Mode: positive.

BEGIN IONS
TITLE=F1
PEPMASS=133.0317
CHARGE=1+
40.0264 13
41.0389 30 C3H5+ loss of C2H4O2S
44.9807 28
45.0340 53 C2H5O+ loss of C3H4OS
46.9943 20 CH3S+ loss of C4H6O2
57.0313 5
58.9947 16 C2H3S+ loss of C3H6O2
61.0110 100 C2H5S+ loss of C3H4O2
61.0433 2
62.9283 10
72.0018 4
85.0093 7 C4H5S+ loss of CH4O2
85.0301 15
87.0251 26 C4H7S+ loss of CH2O2
105.0009 13 C3H5O2S+ loss of C2H4
END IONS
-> Likely formula C5H8O2S ([M+H]+, ion C5H9O2S+). Eluted at 1384 s.
Candidates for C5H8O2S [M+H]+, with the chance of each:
0.23 3-methylsulfanyloxolan-2-one, CSC1CCOC1=O
0.77 not listed

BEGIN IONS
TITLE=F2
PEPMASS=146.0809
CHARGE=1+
60.0806 6 C3H10N+ loss of C3H2O3
82.0655 55 C5H8N+ loss of CH2O2 + H2O
100.0755 100 C5H10NO+ loss of CH2O2
104.0610 10
128.0492 6
128.0674 6
END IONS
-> Likely formula C6H11NO3 ([M+H]+, ion C6H12NO3+). Eluted at 1391 s.
Candidates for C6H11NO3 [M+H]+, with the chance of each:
0.24 CN1CC(O)CC1C(=O)O
0.09 O=C(O)C1CCC(O)CN1
0.67 not listed

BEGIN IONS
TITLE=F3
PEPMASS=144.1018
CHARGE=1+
55.0185 11 C3H3O+ loss of C4H11NO
56.0486 2
57.0688 3
58.0656 29 C3H8N+ loss of C4H6O2
59.0733 100
84.0802 2
98.0783 9
98.0962 10 C6H12N+ loss of CH2O2
102.0898 2
144.1013 81 C7H14NO2+ precursor
END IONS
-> The ion is C7H14NO2+. Eluted at 1458 s.

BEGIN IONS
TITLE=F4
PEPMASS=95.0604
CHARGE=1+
41.0391 93 C3H5+ loss of C2H2N2
42.0342 26 C2H4N+ loss of C3H3N
43.0179 19
54.0341 11 C3H4N+ loss of C2H3N
55.0545 45 C4H7+ loss of CN2
67.0293 22 C3H3N2+ loss of C2H4
67.0405 24
67.0544 15
68.0496 93 C4H6N+ loss of HCN
68.0744 3
69.0813 7
91.0542 44
95.0606 100 C5H7N2+ precursor
END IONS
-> Likely formula C5H6N2 ([M+H]+, ion C5H7N2+). Eluted at 1458 s.

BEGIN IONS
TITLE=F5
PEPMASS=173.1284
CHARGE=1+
43.0546 11 C3H7+
44.0486 7 C2H6N+
56.0498 8 C3H6N+
57.0335 8 C3H5O+
58.0660 50 C3H8N+
70.0650 69 C4H8N+
81.0704 13 C6H9+ loss of C2H8N2O2
96.0749 7
98.0845 8
105.0717 9
112.1016 4
113.1071 100 C6H13N2+ loss of C2H4O2
116.0691 2
118.0648 13
127.1227 13 C7H15N2+ loss of CH2O2
131.0866 20
142.0861 10 C7H12NO2+ loss of CH5N
145.0984 12
157.0724 5
158.1075 7
173.1303 5 C8H17N2O2+ precursor
END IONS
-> Likely formula C8H16N2O2 ([M+H]+, ion C8H17N2O2+). Eluted at 1462 s.
Candidates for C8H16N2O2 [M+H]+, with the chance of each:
0.41 2-(1,4-dimethylpiperazin-2-yl)acetic acid, CN1CCN(C)C(CC(=O)O)C1
0.59 not listed

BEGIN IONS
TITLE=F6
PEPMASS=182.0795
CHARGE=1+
55.0547 14
77.0389 23
91.0533 66 C7H7+ loss of C2H5NO3
95.0499 38 C6H7O+ loss of C3H5NO2
99.0660 3
103.0547 8 C8H7+ loss of CH5NO3
118.0661 8 C8H8N+ loss of CH2O2 + H2O
119.0469 85
123.0440 100 C7H7O2+ loss of C2H5NO
136.0762 98 C8H10NO+ loss of CH2O2
147.0442 20 C9H7O2+ loss of H2O + NH3
154.0833 4
165.0530 15
END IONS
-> [M+H]+, C9H11NO3, NC(Cc1ccc(O)cc1)C(=O)O, Tyrosine [level 2]. Eluted at 1482 s.

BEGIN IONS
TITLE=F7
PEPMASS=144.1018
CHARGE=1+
43.0427 4
58.0654 22 C3H8N+ loss of C4H6O2
59.0735 17
72.0801 6 C4H10N+ loss of C3H4O2
84.0779 2
98.0589 7 C5H8NO+ loss of C2H6O
114.0838 4
144.1020 100 C7H14NO2+ precursor
END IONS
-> The ion is C7H14NO2+. Eluted at 1483 s.
Candidates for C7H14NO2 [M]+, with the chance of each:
0.15 trimethyl-(2-oxooxolan-3-yl)azanium, C[N+](C)(C)C1CCOC1=O
0.07 4-(trimethylammonio)but-2-enoate, C[N+](C)(C)CC=CC(=O)O
0.78 not listed

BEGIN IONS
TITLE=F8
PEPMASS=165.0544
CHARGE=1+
42.0350 5
51.0234 8
65.0387 3
77.0390 35 C6H5+ loss of C3H4O3
91.0542 21 C7H7+ loss of C2H2O3
93.0694 7 C7H9+ loss of C2O3
95.0495 100 C6H7O+ loss of C3H2O2
95.0858 4
103.0527 3
109.0647 2 C7H9O+ loss of C2O2
111.0244 3
119.0490 36 C8H7O+ loss of CH2O2
120.0449 3
123.0222 3
123.0445 77 C7H7O2+ loss of C2H2O
124.0845 2
147.0434 3 C9H7O2+ loss of H2O
END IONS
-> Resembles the [M+H-H2O]+ spectrum of Tropic acid (O=C(O)C(CO)c1ccccc1, m/z 149.0597); the precursor differs by +O. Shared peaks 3, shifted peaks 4. Ion formula C9H9O3+. Most simply an extra oxygen (hydroxylated or oxidized form), position undetermined. Treat the relationship as a lead only. Eluted at 1511 s.

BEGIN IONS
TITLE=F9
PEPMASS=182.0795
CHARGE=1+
55.0186 3
77.0383 6
91.0539 96 C7H7+ loss of C2H5NO3
95.0483 23 C6H7O+ loss of C3H5NO2
101.0381 4
107.0493 4
118.0638 6 C8H8N+ loss of CH2O2 + H2O
119.0488 53 C8H7O+ loss of CH5NO2
123.0434 40 C7H7O2+ loss of C2H5NO
136.0746 100 C8H10NO+ loss of CH2O2
147.0449 13 C9H7O2+ loss of H2O + NH3
154.0837 3
END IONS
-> C9H11NO3, seen as [M+H]+. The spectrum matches Tyrosine, NC(Cc1ccc(O)cc1)C(=O)O (MSI level 2). Ambiguous: 3-Hydroxyphenylalanine (NC(Cc1cccc(O)c1)C(=O)O) fits too. Eluted at 1516 s.

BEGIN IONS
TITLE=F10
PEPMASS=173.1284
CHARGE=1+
56.0506 41 C3H6N+
58.0653 100 C3H8N+
70.0625 17
72.0799 68 C4H10N+
86.0956 69 C5H12N+ loss of C3H5NO2
94.0654 11 C6H8N+ loss of C2H9NO2
99.0416 11
102.0538 6 C4H8NO2+ loss of C4H9N
112.0990 81
114.1054 8
127.1228 34 C7H15N2+ loss of CH2O2
142.0843 10
144.9792 29
145.0134 3
146.0597 23
173.1265 35 C8H17N2O2+ precursor
END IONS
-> Likely formula C8H16N2O2 ([M+H]+, ion C8H17N2O2+). Eluted at 1523 s.

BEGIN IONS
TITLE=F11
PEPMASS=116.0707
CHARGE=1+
41.0393 38 C3H5+ loss of C2H5NO2
41.0625 4
42.0337 19 C2H4N+ loss of C3H6O2
44.0498 58 C2H6N+ loss of C3H4O2
57.0568 19
58.0655 24 C3H8N+ loss of C2H2O2
70.0649 100 C4H8N+ loss of CH2O2
END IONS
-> The ion is C5H10NO2+. Eluted at 1545 s.

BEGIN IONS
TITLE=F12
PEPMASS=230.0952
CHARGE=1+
42.0334 5
55.0179 4
60.0814 32 C3H10N+
66.0333 5
68.0495 5 C4H6N+
69.0583 14
85.0244 3
86.0072 18
86.0979 14
92.0510 3
98.0973 8
107.0549 11
124.0874 30
126.0576 2
126.0908 3
127.0315 100 C5H7N2S+
127.1346 3
128.1050 10
143.0269 3 C5H7N2OS+ loss of C4H9NO
148.0896 8
149.0817 12
153.0138 3
158.1164 6
169.0855 7
170.1180 5
186.1087 17
189.1142 3
202.8470 2
212.2343 3
213.0669 3
END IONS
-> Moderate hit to Ergothioneine, C[N+](C)(C)C(Cc1c[nH]c(=S)[nH]1)C(=O)O; C9H16N3O2S as [M]+. The formula is firmer than the structure. Eluted at 1582 s.

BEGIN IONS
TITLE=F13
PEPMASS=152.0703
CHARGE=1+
65.0382 8 C5H5+ loss of C3H5NO2
92.0498 20 C6H6N+ loss of C2H4O2
93.0315 27
109.1363 3
110.0598 100 C6H8NO+ loss of C2H2O
135.0272 15
152.0703 21 C8H10NO2+ precursor
END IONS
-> C8H9NO2, seen as [M+H]+; assigned to Acetaminophen, CC(=O)Nc1ccc(O)cc1. Eluted at 1606 s.
Candidates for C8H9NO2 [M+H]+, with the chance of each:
0.91 Acetaminophen, CC(=O)Nc1ccc(O)cc1
0.09 not listed

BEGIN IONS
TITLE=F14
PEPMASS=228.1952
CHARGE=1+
43.0152 9
67.0543 14 C5H7+
69.0687 42 C5H9+
71.0855 66 C5H11+
81.0697 100 C6H9+
85.0650 12 C5H9O+
95.0837 19
101.0599 53 C5H9O2+
119.0863 17 C9H11+
122.0718 26
122.1021 61
122.1523 3
153.0849 21
END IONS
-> The ion is C13H26NO2+. Eluted at 1616 s.

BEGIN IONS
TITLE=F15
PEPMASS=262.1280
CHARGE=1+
44.0497 8 C2H6N+
45.0331 12 C2H5O+
59.0494 10 C3H7O+
69.0343 15 C4H5O+
72.0807 100 C4H10N+
73.0252 7
81.0573 14
84.0802 44 C5H10N+
85.0286 6 C4H5O2+
87.0316 50
109.0289 16 C6H5O2+
110.0941 6
114.0886 9
118.0848 33
122.0824 25 C4H12NO3+
130.0836 4
138.0999 8
154.0791 6
170.1154 9
198.1091 29
198.8120 4
216.1236 99 C10H18NO4+ loss of CH2O2
217.1288 23
218.0135 15
244.1172 24 C11H18NO5+ loss of H2O
245.1220 8
262.1302 5 C11H20NO6+ precursor
END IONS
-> Likely formula C11H19NO6 ([M+H]+, ion C11H20NO6+). Eluted at 1669 s.

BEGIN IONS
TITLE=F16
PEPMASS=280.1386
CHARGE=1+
69.0351 18
71.0491 11 C4H7O+
72.0811 34 C4H10N+
73.0771 10
83.0829 4
84.0819 17 C5H10N+
87.0304 14
102.0907 29 C5H12NO+
102.8671 3
115.0382 5 C5H7O3+
118.0843 6
127.0383 2
130.0846 46
143.0580 17
161.0663 12
170.1162 7 C9H16NO2+
172.0939 6
198.1140 36
203.1033 6
216.1214 100 C10H18NO4+ loss of CH2O2 + H2O
234.1306 9
239.0771 11
244.1184 52 C11H18NO5+ loss of 2 H2O
262.1291 39 C11H20NO6+ loss of H2O
END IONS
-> Likely formula C11H21NO7 ([M+H]+, ion C11H22NO7+). Class: Carboxylic acids and derivatives. Eluted at 1677 s.
Candidates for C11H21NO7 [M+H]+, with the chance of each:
0.22 CC(C)C(NCC(=O)C(O)C(O)C(O)CO)C(=O)O
0.20 N-(1-Deoxy-1-fructosyl)valine, CC(C)C(NCC1(O)OC(CO)C(O)C1O)C(=O)O
0.19 N-(1-deoxy-fructopyranos-1-yl)-valine betaine, CC(C)C(NCC1(O)OCC(O)C(O)C1O)C(=O)O
0.08 CC(C)C(NC(C=O)C(O)C(O)C(O)CO)C(=O)O
0.31 not listed

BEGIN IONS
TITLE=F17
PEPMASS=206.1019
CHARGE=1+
42.0336 27 C2H4N+
43.0193 33
45.0338 37 C2H5O+
56.0486 11 C3H6N+
58.0660 7 C3H8N+
62.0574 14
68.0493 46 C4H6N+
74.0582 49
83.0558 22
86.0600 100 C4H8NO+
86.0902 4
90.9812 7
96.8941 4
97.0273 27 C5H5O2+
98.0592 57 C5H8NO+
98.0928 3
102.0554 23 C4H8NO2+
104.0730 26
112.0376 29
114.0922 28 C6H12NO+ loss of C2H4O4
123.0771 14
123.0918 2
126.0577 9
127.0397 2
134.0925 16
143.0566 33
148.0838 24
179.0478 21
188.0907 54 C8H14NO4+ loss of H2O
206.1002 16 C8H16NO5+ precursor
END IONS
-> The ion is C8H16NO5+. Eluted at 1683 s.

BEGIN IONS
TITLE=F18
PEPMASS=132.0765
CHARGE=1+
43.0297 15
44.0502 100 C2H6N+ loss of C2H4N2O2
87.0789 2
90.0550 23 C3H8NO2+ loss of CH2N2
132.0762 2 C4H10N3O2+ precursor
END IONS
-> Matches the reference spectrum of Creatine. Formula C4H9N3O2, ion [M+H]+, structure CN(CC(=O)O)C(=N)N. Eluted at 1684 s.

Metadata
Organism: Homo sapiens
Acquired on: 6545 Q-TOF LC/MS
Study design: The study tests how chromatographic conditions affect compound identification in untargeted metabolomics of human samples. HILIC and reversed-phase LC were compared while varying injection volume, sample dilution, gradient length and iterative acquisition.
Sample metadata: dose: 10 uL injection
Title: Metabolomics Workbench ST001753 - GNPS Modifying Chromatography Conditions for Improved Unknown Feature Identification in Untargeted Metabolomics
Tags: GNPS
